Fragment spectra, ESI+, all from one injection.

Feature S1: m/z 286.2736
55.0550 : 33 C4H7+; 57.0706 : 69 C4H9+; 67.0549 : 20 C5H7+; 69.0705 : 84 C5H9+;
71.0861 : 50 C5H11+; 81.0704 : 33 C6H9+; 83.0860 : 91 C6H11+; 85.1017 : 25 C6H13+;
95.0859 : 26 C7H11+ (loss of C10H25NO2); 97.1015 : 78 C7H13+ (loss of C10H23NO2); 102.0552 : 35; 111.1170 : 45 C8H15+ (loss of C9H21NO2);
116.0707 : 100; 125.1325 : 22 C9H17+ (loss of C8H19NO2); 226.2526 : 44 C15H32N+ (loss of C2H4O2); 227.2367 : 37 C15H31O+ (loss of C2H5NO);
242.2110 : 24 C14H28NO2+ (loss of C3H8); 243.0835 : 24
What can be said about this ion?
The ion is C17H36NO2+. Confidence 1.00. RT 265 s.

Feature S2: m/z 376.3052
69.0705 : 9 C5H9+; 81.0704 : 10 C6H9+; 85.1017 : 12 C6H13+; 93.0703 : 8 C7H9+;
95.0859 : 22 C7H11+; 109.1014 : 11 C8H13+; 113.0963 : 23 C7H13O+; 121.1012 : 14 C9H13+;
139.1117 : 14 C9H15O+; 147.1168 : 14 C11H15+; 157.1222 : 8 C9H17O2+; 165.1272 : 14 C11H17O+;
183.1378 : 11 C11H19O2+ (loss of C9H23NO3); 185.1170 : 20 C10H17O3+ (loss of C10H25NO2); 277.2159 : 31 C18H29O2+ (loss of C2H13NO3); 295.2264 : 100 C18H31O3+ (loss of C2H11NO2);
296.2298 : 27; 313.2371 : 10 C18H33O4+ (loss of C2H9NO)
Best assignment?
Likely formula C20H38O5 ([M+NH4]+, ion C20H42NO5+). Confidence 0.94. RT 266 s.

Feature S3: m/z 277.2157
57.0706 : 18 C4H9+; 67.0549 : 10 C5H7+; 71.0862 : 7 C5H11+; 80.9483 : 14;
81.0704 : 12 C6H9+ (loss of C12H20O2); 93.0703 : 12 C7H9+ (loss of C11H20O2); 95.0859 : 14 C7H11+ (loss of C11H18O2); 107.0858 : 10 C8H11+ (loss of C10H18O2);
109.1015 : 10 C8H13+ (loss of C10H16O2); 121.1012 : 12 C9H13+ (loss of C9H16O2); 133.1010 : 7 C10H13+ (loss of C8H16O2); 149.0232 : 20;
163.1116 : 6 C11H15O+ (loss of C7H14O); 179.1064 : 14 C11H15O2+ (loss of C7H14); 219.0566 : 26; 235.1689 : 100 C15H23O2+ (loss of C3H6);
236.1723 : 18; 277.2155 : 20 C18H29O2+ (precursor)
What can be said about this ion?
The ion is C18H29O2+. Confidence 1.00. RT 266 s.

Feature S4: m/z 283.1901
59.0499 : 29 C3H7O+; 67.0548 : 12 C5H7+; 69.0705 : 12 C5H9+; 80.9484 : 14;
81.0704 : 21 C6H9+; 83.0860 : 11 C6H11+; 85.0653 : 10 C5H9O+ (loss of C11H18O3); 93.0703 : 11 C7H9+ (loss of C9H18O4);
95.0859 : 22 C7H11+ (loss of C9H16O4); 109.0650 : 12 C7H9O+ (loss of C9H18O3); 109.1014 : 16 C8H13+ (loss of C8H14O4); 121.0649 : 53 C8H9O+ (loss of C8H18O3);
121.1012 : 13 C9H13+ (loss of C7H14O4); 135.1167 : 14 C10H15+ (loss of C6H12O4); 149.0959 : 100 C10H13O+ (loss of C6H14O3); 150.0993 : 11;
249.1845 : 20; 267.1949 : 27
Annotation?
Likely formula C16H26O4 ([M+H]+, ion C16H27O4+). Confidence 0.91. RT 268 s.

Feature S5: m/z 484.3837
69.0705 : 10 C5H9+; 83.0860 : 7 C6H11+; 89.0602 : 100 C4H9O2+; 90.0635 : 6;
97.1015 : 12 C7H13+; 111.1171 : 11 C8H15+; 133.0859 : 64 C6H13O3+; 134.0892 : 6;
177.1120 : 14 C8H17O4+; 239.1489 : 6 C10H23O6+; 283.1748 : 67 C12H27O7+; 284.1784 : 9
Annotation?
Likely formula C24H50O8 ([M+NH4]+, ion C24H54NO8+). Confidence 0.96. RT 271 s.
Possible structures for C24H50O8 [M+NH4]+ (probability): 26% OCCCCCCCCCCCCOCCOCCOCCOCCOCCOCCO | 6% CCCCCCCCCCC(O)COCCOCCOCCOCCOCCOCCO | 68% other

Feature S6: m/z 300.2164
55.0550 : 5 C4H7+; 57.0706 : 10 C4H9+; 59.0499 : 4 C3H7O+; 69.0705 : 14 C5H9+;
71.0861 : 10 C5H11+; 81.0704 : 7 C6H9+; 83.0860 : 15 C6H11+; 85.1016 : 7 C6H13+;
95.0859 : 9 C7H11+; 97.1015 : 13 C7H13+; 109.1014 : 5 C8H13+ (loss of C8H17NO4); 111.1170 : 8 C8H15+ (loss of C8H15NO4);
113.0599 : 6 C6H9O2+ (loss of C10H21NO2); 121.0648 : 29 C8H9O+ (loss of C8H21NO3); 149.0959 : 100 C10H13O+ (loss of C6H17NO3); 150.0993 : 13;
207.1376 : 7 C13H19O2+ (loss of C3H11NO2); 240.2682 : 5
Which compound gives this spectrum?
The ion is C16H30NO4+. Confidence 1.00. RT 272 s.

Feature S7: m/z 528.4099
55.0550 : 4 C4H7+; 59.0499 : 6 C3H7O+; 69.0706 : 10 C5H9+; 83.0860 : 6 C6H11+;
87.0446 : 9 C4H7O2+; 89.0602 : 100 C4H9O2+; 90.0635 : 5; 97.1016 : 18 C7H13+;
107.0705 : 10 C4H11O3+; 111.1170 : 11 C8H15+; 133.0859 : 63 C6H13O3+; 151.0964 : 17 C6H15O4+;
177.1121 : 10 C8H17O4+; 195.1223 : 13 C8H19O5+; 239.1483 : 13; 283.1746 : 6;
327.2010 : 27 C14H31O8+; 328.2044 : 7
What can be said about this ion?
Likely formula C26H54O9 ([M+NH4]+, ion C26H58NO9+). Confidence 0.96. RT 272 s.
Possible structures for C26H54O9 [M+NH4]+ (probability): 15% CCCCCCCCCCC(O)COCCOCCOCCOCCOCCOCCOCCO | 5% OCCCCCCCCCCCCOCCOCCOCCOCCOCCOCCOCCO (in silico) | 3% CCCCCCCCCCCC(O)OCCOCCOCCOCCOCCOCCOCCO (in silico) | 77% other

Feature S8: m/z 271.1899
67.0549 : 39 C5H7+; 69.0705 : 29 C5H9+; 81.0704 : 48 C6H9+ (loss of C9H18O4); 83.0861 : 27 C6H11+ (loss of C9H16O4);
85.0653 : 26 C5H9O+ (loss of C10H18O3); 93.0703 : 32 C7H9+ (loss of C8H18O4); 95.0859 : 53 C7H11+ (loss of C8H16O4); 100.0761 : 55;
107.0858 : 34 C8H11+ (loss of C7H16O4); 109.1014 : 39 C8H13+ (loss of C7H14O4); 119.0857 : 29 C9H11+ (loss of C6H16O4); 121.1013 : 36 C9H13+ (loss of C6H14O4);
133.1011 : 47 C10H13+ (loss of C5H14O4); 189.1636 : 59 C14H21+ (loss of CH6O4); 235.1689 : 36 C15H23O2+ (loss of 2 H2O); 237.1846 : 37;
254.2474 : 33; 271.1898 : 100 C15H27O4+ (precursor)
Annotation?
The ion is C15H27O4+. Confidence 0.99. RT 273 s.

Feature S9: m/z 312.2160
57.0706 : 64 C4H9+; 69.0705 : 21 C5H9+; 81.0704 : 33 C6H9+; 83.0860 : 35 C6H11+;
85.0289 : 100 C4H5O2+; 95.0859 : 29 C7H11+; 101.0236 : 33 C4H5O3+; 109.1015 : 28 C8H13+;
121.1013 : 28 C9H13+ (loss of C8H17NO4); 133.1012 : 22 C10H13+ (loss of C7H17NO4); 139.1116 : 37 C9H15O+ (loss of C8H15NO3); 161.0960 : 21 C11H13O+ (loss of C6H17NO3);
175.1116 : 30; 193.1223 : 31 C12H17O2+ (loss of C5H13NO2); 221.1169 : 98; 222.1203 : 18;
239.1273 : 24 C13H19O4+ (loss of C4H11N); 295.1902 : 23 C17H27O4+ (loss of NH3)
What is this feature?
The ion is C17H30NO4+. Confidence 0.91. RT 273 s.

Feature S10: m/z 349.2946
57.0706 : 12 C4H9+; 69.0706 : 7 C5H9+; 81.0705 : 10 C6H9+; 83.0862 : 9 C6H11+;
85.1018 : 10 C6H13+; 89.0601 : 85; 90.9772 : 9; 97.1017 : 10 C7H13+;
107.0706 : 23 C4H11O3+; 109.1016 : 9 C8H13+; 113.0964 : 7 C7H13O+; 115.0393 : 7 C5H7O3+;
133.0860 : 16; 151.0963 : 100 C6H15O4+ (loss of C13H26O); 183.1741 : 39 C12H23O+ (loss of C7H18O4); 248.1253 : 59;
249.1296 : 8; 309.2035 : 7
What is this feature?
Likely formula C19H40O5 ([M+H]+, ion C19H41O5+). Confidence 0.95. RT 274 s.

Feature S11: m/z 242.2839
55.0550 : 8 C4H7+ (loss of C12H29N); 57.0706 : 19 C4H9+ (loss of C12H27N); 69.0705 : 2 C5H9+ (loss of C11H27N); 71.0862 : 21 C5H11+ (loss of C11H25N);
73.0290 : 5; 81.0705 : 2; 83.0860 : 26 C6H11+ (loss of C10H25N); 95.0859 : 4;
107.9670 : 1; 109.1014 : 2; 119.0853 : 1; 123.1168 : 2;
130.1590 : 9 C8H20N+ (loss of C8H16); 149.1322 : 3; 155.1064 : 2; 159.9690 : 2;
226.0807 : 2; 242.2839 : 100 C16H36N+ (precursor)
Which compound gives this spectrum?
The ion is C16H36N+. Likely class: Organonitrogen compounds. Confidence 1.00. RT 277 s.

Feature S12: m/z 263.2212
57.0706 : 60 C4H9+; 67.0548 : 22 C5H7+ (loss of C9H24O4); 69.0705 : 20 C5H9+ (loss of C9H22O4); 71.0862 : 50 C5H11+ (loss of C9H20O4);
80.9484 : 22; 81.0703 : 29 C6H9+ (loss of C8H22O4); 89.0601 : 100; 95.0860 : 32 C7H11+ (loss of C7H20O4);
107.0857 : 20 C8H11+ (loss of C6H20O4); 109.1013 : 26 C8H13+ (loss of C6H18O4); 121.1012 : 17 C9H13+ (loss of C5H18O4); 123.0442 : 18;
133.0859 : 22; 135.1168 : 16 C10H15+ (loss of C4H16O4); 151.0963 : 30 C6H15O4+ (loss of C8H16); 165.0908 : 21;
247.1687 : 17; 248.0648 : 50
Which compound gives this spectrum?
Likely formula C14H30O4 ([M+H]+, ion C14H31O4+). Likely class: Organooxygen compounds. Confidence 0.98. RT 279 s.

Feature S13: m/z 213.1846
57.0342 : 49 C3H5O+ (loss of C10H20O); 57.0706 : 45 C4H9+ (loss of C9H16O2); 67.0549 : 31 C5H7+ (loss of C8H18O2); 69.0705 : 32 C5H9+ (loss of C8H16O2);
71.0497 : 33 C4H7O+ (loss of C9H18O); 81.0704 : 83 C6H9+ (loss of C7H16O2); 83.0860 : 28 C6H11+ (loss of C7H14O2); 85.0653 : 40 C5H9O+ (loss of C8H16O);
95.0859 : 100 C7H11+ (loss of C6H14O2); 99.0807 : 23 C6H11O+ (loss of C7H14O); 107.0857 : 29 C8H11+ (loss of C5H14O2); 109.1013 : 44 C8H13+ (loss of C5H12O2);
121.1012 : 47; 123.1169 : 23 C9H15+ (loss of C4H10O2); 127.1118 : 23 C8H15O+ (loss of C5H10O); 135.1167 : 30 C10H15+ (loss of C3H10O2);
177.1636 : 42 C13H21+ (loss of 2 H2O); 213.1847 : 88 C13H25O2+ (precursor)
What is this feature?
The ion is C13H25O2+. Confidence 1.00. RT 281 s.

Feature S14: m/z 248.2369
58.0658 : 1 C3H8N+ (loss of C14H22); 79.0547 : 12 C6H7+ (loss of C11H23N); 81.0704 : 30 C6H9+ (loss of C11H21N); 82.0292 : 2;
84.0449 : 3; 87.0193 : 5; 99.0192 : 1; 109.1014 : 1 C8H13+ (loss of C9H17N);
124.0869 : 3; 127.0502 : 3; 130.0247 : 4; 165.0907 : 2;
170.0558 : 5; 248.2368 : 100 C17H30N+ (precursor)
What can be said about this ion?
The ion is C17H30N+. Confidence 0.99. RT 281 s.

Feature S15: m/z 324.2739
55.0551 : 16 C4H7+; 57.0706 : 48 C4H9+; 67.0549 : 24 C5H7+; 69.0706 : 23 C5H9+;
71.0862 : 48 C5H11+; 81.0705 : 25 C6H9+; 83.0862 : 24 C6H11+; 89.0601 : 100 C4H9O2+;
95.0163 : 54; 95.0859 : 39 C7H11+; 109.1013 : 32 C8H13+; 133.0858 : 35 C6H13O3+ (loss of C10H25NO2);
195.1228 : 24 C8H19O5+ (loss of C8H19N); 207.1013 : 45; 235.0962 : 75; 253.1070 : 28;
254.1049 : 35; 307.2475 : 31 C16H35O5+ (loss of NH3)
What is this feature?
Likely formula C16H34O5 ([M+NH4]+, ion C16H38NO5+). Likely class: Organooxygen compounds. Confidence 0.96. RT 281 s.
Possible structures for C16H34O5 [M+NH4]+ (probability): 42% CCCCCCCCOCCOCCOCCOCCO | 3% 2-[2-[2-[2-(3-methylheptoxy)ethoxy]ethoxy]ethoxy]ethanol, CCCCC(C)CCOCCOCCOCCOCCO | 55% other

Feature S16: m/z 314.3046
55.0550 : 30 C4H7+; 57.0706 : 100 C4H9+; 67.0549 : 22 C5H7+; 69.0705 : 87 C5H9+;
71.0861 : 68 C5H11+; 81.0704 : 43 C6H9+; 83.0860 : 98 C6H11+; 85.1016 : 65 C6H13+;
95.0859 : 43 C7H11+; 97.1015 : 91 C7H13+; 109.1013 : 34 C8H13+; 111.1170 : 48 C8H15+;
121.1013 : 25 C9H13+ (loss of C10H27NO2); 123.1168 : 16 C9H15+ (loss of C10H25NO2); 245.0783 : 17; 254.2839 : 35 C17H36N+ (loss of C2H4O2);
255.2677 : 25; 279.2317 : 22
What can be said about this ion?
The ion is C19H40NO2+. Confidence 0.99. RT 282 s.

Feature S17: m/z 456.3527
57.0706 : 19 C4H9+; 71.0861 : 38 C5H11+; 73.0653 : 6 C4H9O+; 74.0970 : 5;
89.0601 : 100 C4H9O2+; 90.0635 : 8; 121.0625 : 9; 123.0417 : 14;
133.0859 : 53 C6H13O3+; 137.0572 : 22; 140.0681 : 16; 177.1119 : 11 C8H17O4+;
197.0781 : 5; 239.1491 : 7 C10H23O6+; 245.2106 : 5; 339.1528 : 6;
417.0971 : 7; 439.3280 : 7 C22H47O8+ (loss of NH3)
Best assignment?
Likely formula C22H46O8 ([M+NH4]+, ion C22H50NO8+). Likely class: Organooxygen compounds. Confidence 0.94. RT 282 s.
Possible structures for C22H46O8 [M+NH4]+ (probability): 47% CCCCCCCCOCCOCCOCCOCCOCCOCCOCCO | 9% CCCCC(CC)COCCOCCOCCOCCOCCOCCOCCO | 44% other

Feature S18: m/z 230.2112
55.0550 : 17 C4H7+ (loss of C9H21NO2); 57.0706 : 36 C4H9+ (loss of C9H19NO2); 58.0659 : 45; 62.0607 : 22;
69.0706 : 19 C5H9+ (loss of C8H19NO2); 71.0862 : 19 C5H11+ (loss of C8H17NO2); 81.0704 : 28 C6H9+ (loss of C7H19NO2); 83.0861 : 21 C6H11+ (loss of C7H17NO2);
95.0859 : 39 C7H11+ (loss of C6H17NO2); 109.1014 : 19 C8H13+ (loss of C5H15NO2); 121.1012 : 15 C9H13+ (loss of C4H15NO2); 177.1635 : 15 C13H21+ (loss of 2 H2O + NH3);
195.1740 : 15 C13H23O+ (loss of H2O + NH3); 202.2163 : 95 C12H28NO+ (loss of CO); 212.2007 : 41 C13H26NO+ (loss of H2O); 213.1846 : 100 C13H25O2+ (loss of NH3);
214.1878 : 18; 230.2112 : 79 C13H28NO2+ (precursor)
Annotation?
The ion is C13H28NO2+. Confidence 0.99. RT 283 s.

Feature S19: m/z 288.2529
70.0657 : 9 C4H8N+; 88.0761 : 52 C4H10NO+; 106.0865 : 100 C4H12NO2+ (loss of C12H22O); 107.0898 : 5;
227.2002 : 18 C14H27O2+ (loss of C2H7NO); 288.2528 : 12 C16H34NO3+ (precursor)
Which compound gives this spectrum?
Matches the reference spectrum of Lauryl diethanolamide. Formula C16H33NO3, ion [M+H]+, structure CCCCCCCCCCCC(=O)N(CCO)CCO. Chain, branch and double-bond positions are not determined. Compound class: Fatty Acyls. RT 284 s.

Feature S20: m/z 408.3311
57.0706 : 27 C4H9+; 67.0548 : 21 C5H7+; 69.0705 : 36 C5H9+; 71.0861 : 26 C5H11+;
81.0704 : 50 C6H9+; 83.0860 : 34 C6H11+; 89.0601 : 57; 95.0859 : 45 C7H11+;
97.1015 : 35 C7H13+; 109.1014 : 31 C8H13+; 123.1169 : 23 C9H15+; 133.0859 : 30;
195.1225 : 100 C8H19O5+; 245.2260 : 26 C18H29+ (loss of C3H17NO6); 263.2365 : 25 C18H31O+ (loss of C3H15NO5); 355.2838 : 74;
356.2870 : 23; 373.2943 : 33
Annotation?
Likely formula C21H42O6 ([M+NH4]+, ion C21H46NO6+). Confidence 0.94. RT 285 s.

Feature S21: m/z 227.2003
55.0550 : 41 C4H7+ (loss of C10H20O2); 69.0705 : 61 C5H9+ (loss of C9H18O2); 81.0704 : 31 C6H9+ (loss of C8H18O2); 83.0860 : 82 C6H11+ (loss of C8H16O2);
85.0653 : 18 C5H9O+ (loss of C9H18O); 90.9771 : 49; 93.0703 : 15 C7H9+ (loss of C7H18O2); 95.0859 : 100 C7H11+ (loss of C7H16O2);
97.1015 : 17 C7H13+ (loss of C7H14O2); 107.0858 : 34 C8H11+ (loss of C6H16O2); 109.1014 : 88 C8H13+ (loss of C6H14O2); 121.1013 : 53 C9H13+ (loss of C5H14O2);
123.1169 : 39 C9H15+ (loss of C5H12O2); 135.1168 : 48; 149.1324 : 52 C11H17+ (loss of C3H10O2); 151.1480 : 72 C11H19+ (loss of C3H8O2);
186.1850 : 43; 191.1792 : 53 C14H23+ (loss of 2 H2O)
What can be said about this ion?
The ion is C14H27O2+. Confidence 1.00. Co-elutes with S19, which gives this ion as a fragment: possibly formed in the source. RT 286 s.

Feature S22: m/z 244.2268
55.0550 : 13 C4H7+ (loss of C10H23NO2); 69.0705 : 38 C5H9+ (loss of C9H21NO2); 81.0704 : 16 C6H9+ (loss of C8H21NO2); 83.0860 : 38 C6H11+ (loss of C8H19NO2);
85.0653 : 17 C5H9O+ (loss of C9H21NO); 95.0859 : 61 C7H11+ (loss of C7H19NO2); 99.0808 : 12 C6H11O+ (loss of C8H19NO); 107.0858 : 22 C8H11+ (loss of C6H19NO2);
109.1014 : 55 C8H13+ (loss of C6H17NO2); 121.1013 : 44 C9H13+ (loss of C5H17NO2); 123.1169 : 31 C9H15+ (loss of C5H15NO2); 127.1117 : 15 C8H15O+ (loss of C6H15NO);
135.1168 : 43; 149.1324 : 48 C11H17+ (loss of C3H13NO2); 151.1480 : 73 C11H19+ (loss of C3H11NO2); 191.1792 : 100 C14H23+ (loss of 2 H2O + NH3);
192.1827 : 20; 227.2003 : 67 C14H27O2+ (loss of NH3)
Which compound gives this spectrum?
The ion is C14H30NO2+. Confidence 1.00. RT 287 s.

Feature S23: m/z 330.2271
57.0706 : 43 C4H9+; 81.0704 : 28 C6H9+; 83.0860 : 39 C6H11+; 95.0859 : 30 C7H11+;
97.1015 : 24 C7H13+; 101.0237 : 19 C4H5O3+; 109.1014 : 32 C8H13+; 121.1014 : 22 C9H13+;
135.1168 : 39 C10H15+ (loss of C7H17NO5); 193.1222 : 37; 199.0963 : 63 C10H15O4+ (loss of C7H17NO); 221.1169 : 56;
239.1275 : 97; 249.1846 : 19 C16H25O2+ (loss of CH7NO3); 267.1951 : 100 C16H27O3+ (loss of CH5NO2); 268.1984 : 18;
295.1900 : 92 C17H27O4+ (loss of H2O + NH3); 296.1934 : 20
Annotation?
Likely formula C17H28O5 ([M+NH4]+, ion C17H32NO5+). Confidence 0.91. RT 288 s.

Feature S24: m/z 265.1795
57.0706 : 81 C4H9+; 69.0705 : 10 C5H9+ (loss of C11H16O3); 81.0704 : 17 C6H9+ (loss of C10H16O3); 85.0653 : 8 C5H9O+ (loss of C11H16O2);
93.0702 : 13 C7H9+ (loss of C9H16O3); 95.0858 : 17 C7H11+ (loss of C9H14O3); 107.0857 : 9 C8H11+ (loss of C8H14O3); 109.1014 : 16 C8H13+ (loss of C8H12O3);
121.1012 : 15 C9H13+ (loss of C7H12O3); 123.0806 : 8 C8H11O+ (loss of C8H14O2); 123.1169 : 10 C9H15+ (loss of C7H10O3); 133.1012 : 9 C10H13+ (loss of C6H12O3);
147.1168 : 9 C11H15+ (loss of C5H10O3); 149.0231 : 10; 191.1066 : 9 C12H15O2+ (loss of C4H10O); 209.1168 : 11 C12H17O3+ (loss of C4H8);
249.1841 : 9; 265.1793 : 100 C16H25O3+ (precursor)
Which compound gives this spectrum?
The ion is C16H25O3+. Confidence 1.00. RT 290 s.

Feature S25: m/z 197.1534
55.0550 : 11 C4H7+ (loss of C8H14O2); 57.0706 : 75 C4H9+ (loss of C8H12O2); 69.0705 : 19 C5H9+ (loss of C7H12O2); 71.0498 : 12 C4H7O+ (loss of C8H14O);
81.0704 : 19 C6H9+ (loss of C6H12O2); 83.0861 : 15 C6H11+ (loss of C6H10O2); 85.0652 : 12 C5H9O+ (loss of C7H12O); 95.0859 : 32 C7H11+ (loss of C5H10O2);
105.0338 : 14; 109.1014 : 25 C8H13+ (loss of C4H8O2); 123.1169 : 11 C9H15+ (loss of C3H6O2); 125.0025 : 15;
141.0909 : 100 C8H13O2+ (loss of C4H8); 141.1384 : 30; 153.1385 : 10; 158.0027 : 12;
170.1776 : 43; 197.1534 : 90 C12H21O2+ (precursor)
What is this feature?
The ion is C12H21O2+. Confidence 1.00. RT 292 s.

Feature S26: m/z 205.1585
57.0706 : 40 C4H9+ (loss of C10H12O); 69.0706 : 21 C5H9+ (loss of C9H12O); 80.9483 : 34; 81.0703 : 29 C6H9+ (loss of C8H12O);
85.0653 : 30 C5H9O+ (loss of C9H12); 93.0704 : 23 C7H9+ (loss of C7H12O); 95.0859 : 47 C7H11+ (loss of C7H10O); 107.0857 : 43 C8H11+ (loss of C6H10O);
109.1013 : 45 C8H13+ (loss of C6H8O); 119.0859 : 20 C9H11+ (loss of C5H10O); 121.1013 : 35 C9H13+ (loss of C5H8O); 123.1169 : 32 C9H15+ (loss of C5H6O);
131.0857 : 23 C10H11+ (loss of C4H10O); 135.0804 : 33 C9H11O+ (loss of C5H10); 135.1167 : 32 C10H15+ (loss of C4H6O); 145.1013 : 21 C11H13+ (loss of C3H8O);
149.1323 : 34 C11H17+ (loss of C3H4O); 205.1585 : 100 C14H21O+ (precursor)
Annotation?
The ion is C14H21O+. Confidence 0.92. RT 295 s.

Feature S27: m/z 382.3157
57.0706 : 13 C4H9+; 59.0499 : 7 C3H7O+; 69.0705 : 5 C5H9+; 71.0862 : 11 C5H11+;
81.0704 : 8 C6H9+; 89.0601 : 100 C4H9O2+; 95.0859 : 6 C7H11+; 109.1015 : 7 C8H13+;
121.1015 : 7 C9H13+; 133.0858 : 71 C6H13O3+; 151.0965 : 11 C6H15O4+; 177.1119 : 9 C8H17O4+;
193.1223 : 6 C12H17O2+ (loss of C7H27NO4); 239.1486 : 60 C10H23O6+ (loss of C9H21N); 240.1526 : 7; 310.1666 : 5;
365.2480 : 13; 365.2891 : 6
What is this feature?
Likely formula C19H40O6 ([M+NH4]+, ion C19H44NO6+). Likely class: Organooxygen compounds. Confidence 0.96. RT 295 s.
Possible structures for C19H40O6 [M+NH4]+ (probability): 18% CCCCCCCC(C)OCCOCCOCCOCCOCCO | 6% 3,6,9,12,15-Pentaoxatetracosan-1-ol, CCCCCCCCCOCCOCCOCCOCCOCCO | 5% CCCCCCC(CC)OCCOCCOCCOCCOCCO | 71% other

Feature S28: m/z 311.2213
57.0706 : 52 C4H9+; 67.0549 : 39 C5H7+; 71.0861 : 37 C5H11+; 81.0704 : 67 C6H9+;
95.0859 : 100 C7H11+; 103.0757 : 34 C5H11O2+; 109.1013 : 66 C8H13+; 119.0854 : 38 C9H11+ (loss of C9H20O4);
121.1011 : 37 C9H13+ (loss of C9H18O4); 123.0803 : 41 C8H11O+ (loss of C10H20O3); 133.1010 : 34 C10H13+ (loss of C8H18O4); 137.0960 : 55 C9H13O+ (loss of C9H18O3);
149.0231 : 60; 155.1065 : 78 C9H15O2+ (loss of C9H16O2); 155.1430 : 41 C10H19O+ (loss of C8H12O3); 239.1273 : 52 C13H19O4+ (loss of C5H12);
275.2003 : 38 C18H27O2+ (loss of 2 H2O); 293.2106 : 94
Annotation?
The ion is C18H31O4+. Confidence 1.00. RT 296 s.

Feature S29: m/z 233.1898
57.0706 : 7 C4H9+ (loss of C12H16O); 69.0704 : 1 C5H9+ (loss of C11H16O); 71.0861 : 4 C5H11+ (loss of C11H14O); 85.1016 : 2 C6H13+ (loss of C10H12O);
89.0601 : 6; 95.0858 : 1 C7H11+ (loss of C9H14O); 107.0705 : 3; 113.0961 : 1 C7H13O+ (loss of C9H12);
119.0856 : 1 C9H11+ (loss of C7H14O); 121.0647 : 1 C8H9O+ (loss of C8H16); 133.0646 : 1 C9H9O+ (loss of C7H16); 149.0958 : 1 C10H13O+ (loss of C6H12);
161.0959 : 1 C11H13O+ (loss of C5H12); 177.1272 : 1 C12H17O+ (loss of C4H8); 215.1430 : 1; 217.1584 : 11 C15H21O+ (loss of CH4);
218.1620 : 2; 233.1896 : 100 C16H25O+ (precursor)
What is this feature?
The ion is C16H25O+. Confidence 0.99. RT 298 s.

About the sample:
Mass spectrometer: Q Exactive
Run type: blank
Data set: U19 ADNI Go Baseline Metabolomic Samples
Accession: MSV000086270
